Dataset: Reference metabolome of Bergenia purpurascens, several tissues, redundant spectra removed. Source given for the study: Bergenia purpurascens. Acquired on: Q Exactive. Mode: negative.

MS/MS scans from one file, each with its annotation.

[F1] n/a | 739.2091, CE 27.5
125.0246;5 169.0140;7 193.0145;4 227.0348;35 [C13H7O4-] 255.0297;70 256.0356;7 284.0324;100 [C15H8O6-•] 285.0387;15 479.0841;12 739.2090;64 [precursor]
Assignment: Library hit: Clitorin; C33H40O19; [M-H]-; CC1OC(OCC2OC(Oc3c(-c4ccc(O)cc4)oc4cc(O)cc(O)c4c3=O)C(OC3OC(C)C(O)C(O)C3O)C(O)C2O)C(O)C(O)C1O. No standard was run, so an isomer is possible. Belongs to Flavonoids.

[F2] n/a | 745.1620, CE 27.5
85.0294;25 [C4H5O2-] 87.0087;6 [C3H3O3-] 93.0346;11 [C6H5O-] 108.0217;6 109.0294;12 [C6H5O2-] 183.0446;11 [C12H7O2-] 191.0560;100 [C7H11O6-] 197.0239;6 198.0322;36 199.0396;17 [C12H7O3-] 200.0476;7 201.0554;14 [C12H9O3-] 211.0401;15 [C13H7O3-] 225.0193;12 226.0268;23 227.0349;39 [C13H7O4-] 229.0151;7 229.0502;15 [C13H9O4-] 245.0456;6 [C13H9O5-] 253.0140;53 254.0211;5 255.0293;15 269.0100;6 271.0251;6 281.0092;34 297.0042;16 298.0118;98 299.0166;10 499.1252;6 [C25H23O11-] 509.1075;6 [C26H21O11-] 525.1038;7 [C26H21O12-] 527.1183;6 [C26H23O12-] 553.0985;39 [C27H21O13- loss of C7H12O6] 571.1093;62 [C27H23O14- loss of C7H10O5] 572.1126;8 745.1619;100 [precursor]
Assignment: Ion C34H33O19-; neutral C34H34O19, RDBE 18; structure open.

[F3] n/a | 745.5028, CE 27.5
78.9591;16 [O3P-] 121.1437;8 152.9959;14 [C3H6O5P-] 255.2326;100 [C16H31O2-] 279.2335;29 [C18H31O2-] 339.2163;10 529.9145;9 581.2150;10 679.9063;9 745.5061;58 [precursor]
Assignment: Level 3: PG 16:0_18:2 | C40H75O10P | [M-H]-. Double-bond positions are not determined.

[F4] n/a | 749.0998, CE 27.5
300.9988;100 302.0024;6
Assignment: Ion C35H25O19-, likely [M-H]- of C35H26O19; structure open. Estimated probability 0.92.

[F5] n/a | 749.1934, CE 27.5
109.0295;9 [C6H5O2-] 123.0088;9 124.0166;7 125.0245;19 [C6H5O3-] 151.0038;8 169.0143;31 [C7H5O5-] 313.0564;10 [C13H13O9-] 423.0931;100 [C19H19O11-] 424.0970;7
Assignment: Formula only (level 4): C34H38O19, [M-H]-.

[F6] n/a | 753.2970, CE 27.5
67.0189;4 [C4H3O-] 85.0294;4 [C4H5O2-] 87.0087;7 [C3H3O3-] 93.0346;28 [C6H5O-] 111.0452;4 [C6H7O2-] 134.0373;10 173.0454;10 [C7H9O5-] 191.0560;100 [C7H11O6-] 193.0500;5 [C10H9O4-] 367.1030;43 [C17H19O9-]
Assignment: Ion formula probably C36H49O17-. Estimated probability 0.57.

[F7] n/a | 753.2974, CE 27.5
85.0295;5 [C4H5O2-] 87.0088;6 [C3H3O3-] 93.0346;27 [C6H5O-] 111.0452;4 [C6H7O2-] 134.0374;9 173.0455;9 [C7H9O5-] 191.0561;100 [C7H11O6-] 193.0505;6 [C10H9O4-] 367.1032;40 [C17H19O9-]
Assignment: Ion formula probably C36H49O17-. Estimated probability 0.57.

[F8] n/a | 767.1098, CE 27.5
95.0138;13 [C5H3O2-] 107.0137;5 109.0297;22 [C6H5O2-] 123.0088;39 124.0166;18 [C6H4O3-•] 125.0244;60 [C6H5O3-] 149.9956;6 153.0196;15 [C7H5O4-] 166.9985;10 168.0065;17 [C7H4O5-•] 169.0142;44 [C7H5O5-] 187.0399;5 [C11H7O3-] 192.0066;9 193.0138;10 [C9H5O5-] 207.0294;7 [C10H7O5-] 211.0249;6 [C9H7O6-] 215.0347;5 [C12H7O4-] 231.0295;14 [C12H7O5-] 232.0377;9 [C12H8O5-•] 234.0167;6 235.0247;7 [C11H7O6-] 246.0163;8 247.0227;4 249.0408;6 [C12H9O6-] 259.0245;9 [C13H7O6-] 260.0327;31 [C13H8O6-•] 261.0402;11 [C13H9O6-] 275.0563;4 [C14H11O6-] 276.0268;15 [C13H8O7-•] 291.0507;6 [C14H11O7-] 443.0626;10 [C21H15O11-] 445.0751;5 615.0974;13 [C28H23O16- loss of C7H4O4] 631.0958;5 [C28H23O17- loss of C7H4O3] 731.1456;6 767.1108;100 [precursor]
Assignment: Ion C35H27O20-, likely [M-H]- of C35H28O20; structure open. Estimated probability 0.98.
Structure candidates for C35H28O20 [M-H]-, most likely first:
- COc1c(O)cc2c(c1O)C1OC(COC(=O)c3ccc(O)c(O)c3)C(OC(=O)c3cc(O)c(O)c(O)c3)C(OC(=O)c3cc(O)c(O)c(O)c3)C1OC2=O (in silico) 0.13
- COc1c(O)cc2c(c1O)C1OC(COC(=O)c3cc(O)c(O)c(O)c3)C(OC(=O)c3cc(O)c(O)c(O)c3)C(OC(=O)c3ccc(O)c(O)c3)C1OC2=O (in silico) 0.05
- COc1c(O)cc2c(c1O)C1OC(COC(=O)c3cc(O)c(O)c(O)c3)C(OC(=O)c3ccc(O)c(O)c3)C(OC(=O)c3cc(O)c(O)c(O)c3)C1OC2=O (in silico) 0.03
- something else 0.79

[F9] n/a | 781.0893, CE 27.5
125.0245;4 [C6H5O3-] 229.0140;6 275.0198;15 [C13H7O7-] 300.9988;100 302.0024;5 781.0889;14 [precursor]
Assignment: Ion C35H25O21-, likely [M-H]- of C35H26O21; structure open. Class: Tannins. Estimated probability 0.94.

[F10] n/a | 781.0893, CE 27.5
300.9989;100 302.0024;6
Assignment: Ion C35H25O21-, likely [M-H]- of C35H26O21; structure open. Class: Tannins. Estimated probability 0.96.

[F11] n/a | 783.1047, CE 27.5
95.0139;24 [C5H3O2-] 107.0138;9 123.0087;44 124.0166;21 [C6H4O3-•] 125.0245;98 [C6H5O3-] 165.0191;5 [C8H5O4-] 166.9984;14 168.0064;14 [C7H4O5-•] 169.0142;93 [C7H5O5-] 187.0402;7 [C11H7O3-] 189.0193;5 192.0062;17 193.0141;15 [C9H5O5-] 204.0432;5 206.0214;6 207.0301;17 [C10H7O5-] 211.0243;11 [C9H7O6-] 231.0294;13 [C12H7O5-] 232.0374;12 [C12H8O5-•] 233.0454;5 [C12H9O5-] 234.0163;8 235.0240;10 [C11H7O6-] 246.0170;6 247.0242;5 [C12H7O6-] 249.0403;5 [C12H9O6-] 259.0242;9 [C13H7O6-] 260.0327;38 [C13H8O6-•] 261.0397;12 [C13H9O6-] 275.0557;7 [C14H11O6-] 276.0274;31 [C13H8O7-•] 277.0332;6 291.0497;11 443.0630;14 [C21H15O11-] 613.0833;15 [C28H21O16- loss of C7H6O5] 631.0938;39 [C28H23O17- loss of C7H4O4] 783.1055;100 [precursor]
Assignment: Ion C35H27O21-, likely [M-H]- of C35H28O21; structure open. Estimated probability 0.99.
Structure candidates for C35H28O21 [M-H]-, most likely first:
- COc1c(O)cc2c(c1O)C1OC(COC(=O)c3cc(O)c(O)c(O)c3)C(OC(=O)c3cc(O)c(O)c(O)c3)C(OC(=O)c3cc(O)c(O)c(O)c3)C1OC2=O 0.21
- something else 0.79

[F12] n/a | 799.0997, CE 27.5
125.0245;9 [C6H5O3-] 169.0140;6 [C7H5O5-] 201.0192;5 203.0347;5 [C11H7O4-] 229.0139;10 231.0301;5 [C12H7O5-] 249.0400;5 [C12H9O6-] 257.0092;10 275.0197;36 [C13H7O7-] 300.9988;100 302.0021;5 799.0995;20 [precursor]
Assignment: Ion C35H27O22-, likely [M-H]- of C35H28O22; structure open. Class: Tannins. Estimated probability 0.99.

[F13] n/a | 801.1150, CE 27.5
107.0136;11 123.0090;14 124.0167;21 [C6H4O3-•] 125.0245;85 [C6H5O3-] 137.0242;7 [C7H5O3-] 138.0325;12 [C7H6O3-•] 165.0193;11 [C8H5O4-] 168.0061;16 [C7H4O5-•] 169.0143;100 [C7H5O5-] 180.0062;20 183.0295;7 [C8H7O5-] 192.0069;16 193.0140;15 [C9H5O5-] 194.9931;7 208.0374;16 [C10H8O5-•] 211.0247;37 [C9H7O6-] 222.0164;6 232.0374;15 [C12H8O5-•] 235.0241;8 [C11H7O6-] 237.0404;7 [C11H9O6-] 241.0351;7 [C10H9O7-] 255.0505;7 [C11H11O7-] 267.0516;14 [C12H11O7-] 271.0461;8 [C11H11O8-] 291.0520;11 [C14H11O7-] 300.9998;16 327.0724;11 [C14H15O9-] 345.0828;29 [C14H17O10-] 423.0574;13 [C18H15O12-] 461.0720;21 [C21H17O12-] 479.0833;96 [C21H19O13-] 480.0851;7 497.0938;38 [C21H21O14-] 631.0954;17 [C28H23O17- loss of C7H6O5] 649.1039;38 [C28H25O18- loss of C7H4O4] 801.1187;20 [precursor]
Assignment: Ion C35H29O22-, likely [M-H]- of C35H30O22; structure open. Estimated probability 0.99.

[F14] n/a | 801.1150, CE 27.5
124.0167;22 [C6H4O3-•] 125.0245;73 [C6H5O3-] 136.0164;7 138.0324;11 [C7H6O3-•] 152.0114;8 166.0273;7 168.0065;15 [C7H4O5-•] 169.0143;100 [C7H5O5-] 178.0273;6 180.0063;27 190.0272;7 192.0068;7 193.0145;7 [C9H5O5-] 194.9936;11 195.0300;8 [C9H7O5-] 196.0375;6 207.0298;9 [C10H7O5-] 211.0248;35 [C9H7O6-] 222.0171;21 [C10H6O6-•] 225.0407;9 [C10H9O6-] 234.0168;10 [C11H6O6-•] 235.0247;9 [C11H7O6-] 237.0405;22 [C11H9O6-] 241.0354;14 [C10H9O7-] 249.0404;8 [C12H9O6-] 255.0509;12 [C11H11O7-] 271.0457;11 [C11H11O8-] 327.0725;10 [C14H15O9-] 330.0588;8 345.0825;51 [C14H17O10-] 461.0722;21 [C21H17O12-] 479.0833;23 [C21H19O13-] 497.0936;65 [C21H21O14-] 631.0939;18 [C28H23O17- loss of C7H6O5] 649.1044;73 [C28H25O18- loss of C7H4O4] 801.1091;6 [precursor]
Assignment: Ion C35H29O22-, likely [M-H]- of C35H30O22; structure open. Estimated probability 1.00.

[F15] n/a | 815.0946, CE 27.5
173.0243;5 175.0400;4 [C10H7O3-] 185.0244;6 201.0194;8 203.0349;9 [C11H7O4-] 229.0140;19 231.0295;7 [C12H7O5-] 245.0094;4 249.0401;7 [C12H9O6-] 257.0092;15 258.0169;5 275.0197;54 [C13H7O7-] 283.9965;4 300.9989;100 302.0018;5 783.0683;21 [C34H23O22- loss of CH4O] 815.0951;22 [precursor]
Assignment: Ion C35H27O23-, likely [M-H]- of C35H28O23; structure open. Class: Tannins. Estimated probability 0.99.

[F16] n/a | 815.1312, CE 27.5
59.0137;5 [C2H3O2-] 71.0138;5 [C3H3O2-] 95.0140;9 [C5H3O2-] 97.0295;4 [C5H5O2-] 107.0138;22 109.0292;5 [C6H5O2-] 123.0088;25 124.0166;27 [C6H4O3-•] 125.0245;84 [C6H5O3-] 139.0039;5 139.0400;19 [C7H7O3-] 166.9985;12 168.0063;29 [C7H4O5-•] 169.0142;100 [C7H5O5-] 179.0348;11 [C9H7O4-] 183.0299;63 [C8H7O5-] 193.0141;5 [C9H5O5-] 225.0405;4 [C10H9O6-] 313.0551;5 327.0706;6 461.0725;9 [C21H17O12-] 479.0836;41 [C21H19O13-] 587.1044;13 [C27H23O15-] 631.0936;95 [C28H23O17- loss of C8H8O5] 632.0899;6 815.1313;16 [precursor]
Assignment: Ion formula C36H31O22-; adduct and structure open. Estimated probability 1.00.

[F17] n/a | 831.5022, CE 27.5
78.9590;64 [O3P-] 80.9651;4 92.9279;5 96.9696;14 [H2O4P-] 116.9723;3 152.9960;23 [C3H6O5P-] 223.0014;7 [C6H8O7P-] 241.0118;30 [C6H10O8P-] 255.2327;56 [C16H31O2-] 256.2362;3 259.0215;3 277.2170;36 [C18H29O2-] 391.2255;6 [C19H36O6P-] 553.2786;5 [C25H46O11P-] 831.5022;100 [precursor]
Assignment: phosphatidylinositol; PI 16:0_18:3; C43H77O13P; [M-H]-.

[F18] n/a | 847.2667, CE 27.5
59.0138;6 [C2H3O2-] 109.0296;8 [C6H5O2-] 125.0245;64 [C6H5O3-] 137.0244;6 [C7H5O3-] 139.1132;6 [C9H15O-] 151.0399;4 [C8H7O3-] 169.0142;100 [C7H5O5-] 183.1026;9 [C10H15O3-] 203.0714;4 [C12H11O3-] 243.1236;48 [C12H19O5-] 245.0816;9 [C14H13O4-] 271.0606;5 [C15H11O5-] 289.0718;39 [C15H13O6-] 405.1766;26 [C18H29O10-] 441.0826;67 [C22H17O10-] 442.0881;5
Assignment: Ion formula C40H47O20-; adduct and structure open. Estimated probability 0.94.
